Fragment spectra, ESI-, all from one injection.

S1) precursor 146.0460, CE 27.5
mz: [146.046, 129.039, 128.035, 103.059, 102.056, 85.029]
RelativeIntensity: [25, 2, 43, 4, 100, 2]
ann: ["C5H8NO4- (precursor)", null, "C5H6NO3-", null, "C4H8NO2-", null]
Best structure, with high confidence: glutamic acid, NC(CCC(=O)O)C(=O)O (C5H9NO4, [M-H]-). Class: Carboxylic acids and derivatives.
Possible structures for C5H9NO4 [M-H]- (probability): glutamic acid, NC(CCC(=O)O)C(=O)O 0.96; other 0.04

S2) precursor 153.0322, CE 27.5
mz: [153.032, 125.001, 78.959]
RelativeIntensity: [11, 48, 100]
ann: ["C4H10O4P- (precursor)", "C2H6O4P-", "O3P-"]
Likely formula C4H11O4P ([M-H]-, ion C4H10O4P-).
Possible structures for C4H11O4P [M-H]- (probability): Diethyl hydrogen phosphate, CCOP(=O)(O)OCC 0.22; other 0.78

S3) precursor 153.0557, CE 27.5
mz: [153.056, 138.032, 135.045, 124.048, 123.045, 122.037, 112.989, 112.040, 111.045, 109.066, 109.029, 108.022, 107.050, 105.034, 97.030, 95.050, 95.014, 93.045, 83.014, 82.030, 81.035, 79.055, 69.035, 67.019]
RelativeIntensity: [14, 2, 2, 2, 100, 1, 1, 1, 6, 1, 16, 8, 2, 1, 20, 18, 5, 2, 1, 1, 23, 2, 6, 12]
ann: ["C8H9O3- (precursor)", null, null, null, "C7H7O2-", null, null, null, null, null, null, null, null, "C7H5O-", null, "C6H7O-", "C5H3O2-", null, null, null, "C5H5O-", null, "C4H5O-", "C4H3O-"]
Formula C8H10O3, ion [M-H]-. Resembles Hydroxytyrosol (OCCc1ccc(O)c(O)c1) but not peak for peak; possibly an isomer. Compound class: Benzenoids > Phenols. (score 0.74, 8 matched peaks).

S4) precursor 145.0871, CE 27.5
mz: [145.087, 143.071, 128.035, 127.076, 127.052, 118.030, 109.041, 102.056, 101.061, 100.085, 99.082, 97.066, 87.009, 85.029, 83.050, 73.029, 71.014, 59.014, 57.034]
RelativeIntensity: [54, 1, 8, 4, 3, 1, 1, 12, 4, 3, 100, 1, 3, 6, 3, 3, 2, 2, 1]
ann: ["C7H13O3- (precursor)", null, null, null, null, null, null, null, null, null, "C6H11O-", null, null, "C4H5O2-", null, null, null, null, null]
The ion is C7H13O3-.

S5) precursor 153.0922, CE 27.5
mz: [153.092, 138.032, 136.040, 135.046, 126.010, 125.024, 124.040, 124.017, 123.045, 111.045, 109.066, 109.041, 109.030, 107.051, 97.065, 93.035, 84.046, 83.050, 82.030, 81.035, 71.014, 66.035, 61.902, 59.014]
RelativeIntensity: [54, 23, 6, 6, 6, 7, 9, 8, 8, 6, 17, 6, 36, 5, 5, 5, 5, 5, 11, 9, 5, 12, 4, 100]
ann: ["C9H13O2- (precursor)", null, null, null, null, null, null, null, "C7H7O2-", "C6H7O2-", "C7H9O-", null, "C6H5O2-", "C7H7O-", "C6H9O-", "C6H5O-", null, "C5H7O-", null, "C5H5O-", "C3H3O2-", null, null, "C2H3O2-"]
Likely formula C9H14O2 ([M-H]-, ion C9H13O2-).

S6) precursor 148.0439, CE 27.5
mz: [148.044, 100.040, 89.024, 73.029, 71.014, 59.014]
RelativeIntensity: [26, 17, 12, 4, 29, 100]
ann: ["C5H10NO2S- (precursor)", "C4H6NO2-", null, "C3H5O2-", "C3H3O2-", "C2H3O2-"]
Likely formula C5H11NO2S ([M-H]-, ion C5H10NO2S-).
Possible structures for C5H11NO2S [M-H]- (probability): Methionine, CSCCC(N)C(=O)O 0.38; 1-aci-nitro-omega-(methylsulfanyl)alkane, CSCCCC=[N+]([O-])O 0.05; other 0.57

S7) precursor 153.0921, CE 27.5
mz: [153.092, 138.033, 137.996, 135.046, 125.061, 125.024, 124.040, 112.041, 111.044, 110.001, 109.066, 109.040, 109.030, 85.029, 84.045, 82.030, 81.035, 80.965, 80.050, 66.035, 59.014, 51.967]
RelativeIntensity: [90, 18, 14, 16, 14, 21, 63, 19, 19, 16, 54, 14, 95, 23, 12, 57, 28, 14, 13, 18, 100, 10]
ann: ["C9H13O2- (precursor)", null, null, null, "C7H9O2-", null, null, null, "C6H7O2-", null, "C7H9O-", null, "C6H5O2-", "C4H5O2-", null, null, "C5H5O-", null, null, null, "C2H3O2-", null]
Likely formula C9H14O2 ([M-H]-, ion C9H13O2-).

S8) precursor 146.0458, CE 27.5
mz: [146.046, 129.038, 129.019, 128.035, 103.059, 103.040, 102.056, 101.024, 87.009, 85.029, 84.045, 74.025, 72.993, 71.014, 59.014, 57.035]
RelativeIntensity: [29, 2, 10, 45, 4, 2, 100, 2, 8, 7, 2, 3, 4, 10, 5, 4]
ann: ["C5H8NO4- (precursor)", null, "C5H5O4-", "C5H6NO3-", null, null, "C4H8NO2-", null, "C3H3O3-", "C4H5O2-", null, null, null, "C3H3O2-", "C2H3O2- acetate or sugar cross-ring ion", null]
Best structure, with high confidence: glutamic acid, NC(CCC(=O)O)C(=O)O (C5H9NO4, [M-H]-). Class: Carboxylic acids and derivatives.
Possible structures for C5H9NO4 [M-H]- (probability): glutamic acid, NC(CCC(=O)O)C(=O)O 0.92; other 0.08

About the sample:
Species named by the depositors: Manihot esculenta
Instrument: Q Exactive
Data set: Reference metabolome of Manihot esculenta, several tissues, redundant spectra removed
